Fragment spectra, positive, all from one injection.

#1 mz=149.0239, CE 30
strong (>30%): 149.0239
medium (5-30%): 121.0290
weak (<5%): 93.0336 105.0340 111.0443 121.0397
Ion formula C8H5O3+; adduct and structure open. May be an in-source fragment. Estimated probability 1.00. Elutes at 4.5 min.
Annotated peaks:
93.0336 C6H5O+ (loss of C2O2)
105.0340 C7H5O+ (loss of CO2)
121.0290 C7H5O2+ (loss of CO)
149.0239 precursor

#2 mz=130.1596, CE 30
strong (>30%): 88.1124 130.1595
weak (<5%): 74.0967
Ion formula C8H20N+; adduct and structure open. Class: Organonitrogen compounds. Estimated probability 1.00. Elutes at 4.5 min.
Annotated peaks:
74.0967 C4H12N+ (loss of C4H8)
88.1124 C5H14N+ (loss of C3H6)
130.1595 precursor

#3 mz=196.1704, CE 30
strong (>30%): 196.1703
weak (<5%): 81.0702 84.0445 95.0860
Ion formula C12H22NO+; adduct and structure open. Estimated probability 1.00. Elutes at 4.5 min.
Annotated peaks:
81.0702 C6H9+
84.0445 C4H6NO+
95.0860 C7H11+
196.1703 precursor

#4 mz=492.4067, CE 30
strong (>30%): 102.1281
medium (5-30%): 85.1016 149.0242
Tentative composition C30H54NO4+. Estimated probability 0.81. Elutes at 4.5 min.
Annotated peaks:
85.1016 C6H13+
149.0242 C8H5O3+

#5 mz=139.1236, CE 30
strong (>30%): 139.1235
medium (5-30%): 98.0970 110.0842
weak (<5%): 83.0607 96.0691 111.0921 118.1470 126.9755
Ion formula C8H15N2+; adduct and structure open. Estimated probability 0.99. Elutes at 4.6 min.
Annotated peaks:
83.0607 C4H7N2+ (loss of C4H8)
98.0970 C6H12N+ (loss of C2H3N)
111.0921 C6H11N2+ (loss of C2H4)
139.1235 precursor

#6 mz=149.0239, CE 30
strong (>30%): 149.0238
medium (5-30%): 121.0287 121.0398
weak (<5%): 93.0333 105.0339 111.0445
Ion formula C8H5O3+; adduct and structure open. May be an in-source fragment. Estimated probability 1.00. Elutes at 4.6 min.
Annotated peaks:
93.0333 C6H5O+ (loss of C2O2)
105.0339 C7H5O+ (loss of CO2)
121.0287 C7H5O2+ (loss of CO)
149.0238 precursor

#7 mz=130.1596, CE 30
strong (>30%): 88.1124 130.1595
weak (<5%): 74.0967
Ion formula C8H20N+; adduct and structure open. Class: Organonitrogen compounds. Estimated probability 1.00. Elutes at 4.6 min.
Annotated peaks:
74.0967 C4H12N+ (loss of C4H8)
88.1124 C5H14N+ (loss of C3H6)
130.1595 precursor

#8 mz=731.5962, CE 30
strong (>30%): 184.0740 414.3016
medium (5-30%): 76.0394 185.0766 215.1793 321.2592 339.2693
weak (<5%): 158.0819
No confident match or formula. Elutes at 4.6 min.

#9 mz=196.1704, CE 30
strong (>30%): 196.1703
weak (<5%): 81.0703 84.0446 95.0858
Ion formula C12H22NO+; adduct and structure open. Estimated probability 1.00. Elutes at 4.6 min.
Annotated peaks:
81.0703 C6H9+
84.0446 C4H6NO+
95.0858 C7H11+
196.1703 precursor

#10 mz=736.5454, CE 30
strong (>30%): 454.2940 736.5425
Unknown. Elutes at 4.6 min.

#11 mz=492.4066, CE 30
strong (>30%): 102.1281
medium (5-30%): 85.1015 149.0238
Tentative composition C30H54NO4+. Estimated probability 0.81. Elutes at 4.6 min.
Annotated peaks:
85.1015 C6H13+
149.0238 C8H5O3+

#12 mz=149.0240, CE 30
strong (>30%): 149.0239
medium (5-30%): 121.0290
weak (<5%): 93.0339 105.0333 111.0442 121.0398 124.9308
Ion formula C8H5O3+; adduct and structure open. May be an in-source fragment. Estimated probability 1.00. Elutes at 4.6 min.
Annotated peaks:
93.0339 C6H5O+ (loss of C2O2)
105.0333 C7H5O+ (loss of CO2)
121.0290 C7H5O2+ (loss of CO)
149.0239 precursor

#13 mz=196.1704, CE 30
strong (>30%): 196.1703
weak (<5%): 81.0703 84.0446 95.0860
Ion formula C12H22NO+; adduct and structure open. Estimated probability 1.00. Elutes at 4.6 min.
Annotated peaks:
81.0703 C6H9+
84.0446 C4H6NO+
95.0860 C7H11+
196.1703 precursor

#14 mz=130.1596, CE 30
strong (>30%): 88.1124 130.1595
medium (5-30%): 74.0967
Ion formula C8H20N+; adduct and structure open. Class: Organonitrogen compounds. Estimated probability 1.00. Elutes at 4.6 min.
Annotated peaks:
74.0967 C4H12N+ (loss of C4H8)
88.1124 C5H14N+ (loss of C3H6)
130.1595 precursor

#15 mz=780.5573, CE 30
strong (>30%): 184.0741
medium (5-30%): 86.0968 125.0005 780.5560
Likely formula C44H78NO8P ([M+H]+, ion C44H79NO8P+). Class: Glycerophospholipids. Estimated probability 1.00. Elutes at 4.6 min.
Annotated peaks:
86.0968 C5H12N+
125.0005 C2H6O4P+
184.0741 C5H15NO4P+
780.5560 precursor

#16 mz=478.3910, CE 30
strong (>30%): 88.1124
Ion formula C29H52NO4+; adduct and structure open. Class: Steroids and steroid derivatives. Estimated probability 0.93. Elutes at 4.6 min.
Annotated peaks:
88.1124 C5H14N+

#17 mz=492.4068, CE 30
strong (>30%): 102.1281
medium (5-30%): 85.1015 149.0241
Tentative composition C30H54NO4+. Estimated probability 0.81. Elutes at 4.6 min.
Annotated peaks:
85.1015 C6H13+
149.0241 C8H5O3+

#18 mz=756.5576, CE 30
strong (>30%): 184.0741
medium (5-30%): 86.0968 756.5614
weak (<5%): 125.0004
Likely formula C42H78NO8P ([M+H]+, ion C42H79NO8P+). Estimated probability 0.97. Elutes at 4.6 min.
Annotated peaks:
86.0968 C5H12N+
125.0004 C2H6O4P+
184.0741 C5H15NO4P+
756.5614 precursor

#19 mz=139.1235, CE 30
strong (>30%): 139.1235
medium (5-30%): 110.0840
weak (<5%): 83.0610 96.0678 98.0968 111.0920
Ion formula C8H15N2+; adduct and structure open. Estimated probability 1.00. Elutes at 4.6 min.
Annotated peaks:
83.0610 C4H7N2+ (loss of C4H8)
98.0968 C6H12N+ (loss of C2H3N)
111.0920 C6H11N2+ (loss of C2H4)
139.1235 precursor

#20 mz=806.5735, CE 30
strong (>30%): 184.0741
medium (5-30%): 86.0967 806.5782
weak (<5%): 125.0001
[M+H]+ of PC 38:6, C46H80NO8P (rule-based lipid annotation). Elutes at 4.7 min.
Annotated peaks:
86.0967 C5H12N+
125.0001 C2H6O4P+
184.0741 C5H15NO4P+
806.5782 precursor

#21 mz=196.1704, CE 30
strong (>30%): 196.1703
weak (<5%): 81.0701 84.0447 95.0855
Ion formula C12H22NO+; adduct and structure open. Estimated probability 1.00. Elutes at 4.7 min.
Annotated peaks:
81.0701 C6H9+
84.0447 C4H6NO+
95.0855 C7H11+
196.1703 precursor

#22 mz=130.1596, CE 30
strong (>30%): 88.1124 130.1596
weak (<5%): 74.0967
Ion formula C8H20N+; adduct and structure open. Class: Organonitrogen compounds. Estimated probability 1.00. Elutes at 4.7 min.
Annotated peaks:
74.0967 C4H12N+ (loss of C4H8)
88.1124 C5H14N+ (loss of C3H6)
130.1596 precursor

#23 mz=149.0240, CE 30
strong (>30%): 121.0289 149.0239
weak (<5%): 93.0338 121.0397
Ion formula C8H5O3+; adduct and structure open. May be an in-source fragment. Estimated probability 1.00. Elutes at 4.7 min.
Annotated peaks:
93.0338 C6H5O+ (loss of C2O2)
121.0289 C7H5O2+ (loss of CO)
149.0239 precursor

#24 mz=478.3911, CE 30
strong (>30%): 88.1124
Ion formula C29H52NO4+; adduct and structure open. Class: Steroids and steroid derivatives. Estimated probability 0.93. Elutes at 4.7 min.
Annotated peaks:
88.1124 C5H14N+

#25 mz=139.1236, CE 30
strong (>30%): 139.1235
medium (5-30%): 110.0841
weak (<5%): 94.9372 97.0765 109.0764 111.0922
Likely formula C8H14N2 ([M+H]+, ion C8H15N2+). Estimated probability 0.92. Elutes at 4.7 min.
Annotated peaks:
97.0765 C5H9N2+ (loss of C3H6)
109.0764 C6H9N2+ (loss of C2H6)
111.0922 C6H11N2+ (loss of C2H4)
139.1235 precursor

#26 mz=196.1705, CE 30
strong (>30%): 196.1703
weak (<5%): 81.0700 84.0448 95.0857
Ion formula C12H22NO+; adduct and structure open. Estimated probability 1.00. Elutes at 4.7 min.
Annotated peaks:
81.0700 C6H9+
84.0448 C4H6NO+
95.0857 C7H11+
196.1703 precursor

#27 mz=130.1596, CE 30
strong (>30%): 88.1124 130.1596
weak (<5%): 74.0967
Ion formula C8H20N+; adduct and structure open. Estimated probability 1.00. Elutes at 4.7 min.
Annotated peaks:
74.0967 C4H12N+ (loss of C4H8)
88.1124 C5H14N+ (loss of C3H6)
130.1596 precursor

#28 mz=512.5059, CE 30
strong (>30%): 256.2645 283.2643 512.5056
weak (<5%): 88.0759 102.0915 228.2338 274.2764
Ion formula C32H66NO3+; adduct and structure open. Estimated probability 0.99. Elutes at 4.7 min.
Annotated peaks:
88.0759 C4H10NO+
102.0915 C5H12NO+
228.2338 C14H30NO+
256.2645 C16H34NO+
283.2643 C18H35O2+
512.5056 precursor

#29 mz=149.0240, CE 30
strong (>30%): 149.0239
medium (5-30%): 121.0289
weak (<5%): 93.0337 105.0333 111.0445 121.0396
Ion formula C8H5O3+; adduct and structure open. May be an in-source fragment. Estimated probability 1.00. Elutes at 4.7 min.
Annotated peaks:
93.0337 C6H5O+ (loss of C2O2)
105.0333 C7H5O+ (loss of CO2)
121.0289 C7H5O2+ (loss of CO)
149.0239 precursor

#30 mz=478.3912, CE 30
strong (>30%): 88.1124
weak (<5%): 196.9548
Ion formula C29H52NO4+; adduct and structure open. Class: Steroids and steroid derivatives. Estimated probability 0.93. Elutes at 4.7 min.
Annotated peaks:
88.1124 C5H14N+

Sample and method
MS platform: Thermo Q Exactive Plus Orbitrap
Method: CSH, positive mode
Run type: pooled QC
Sample: material: Jejunum
Project: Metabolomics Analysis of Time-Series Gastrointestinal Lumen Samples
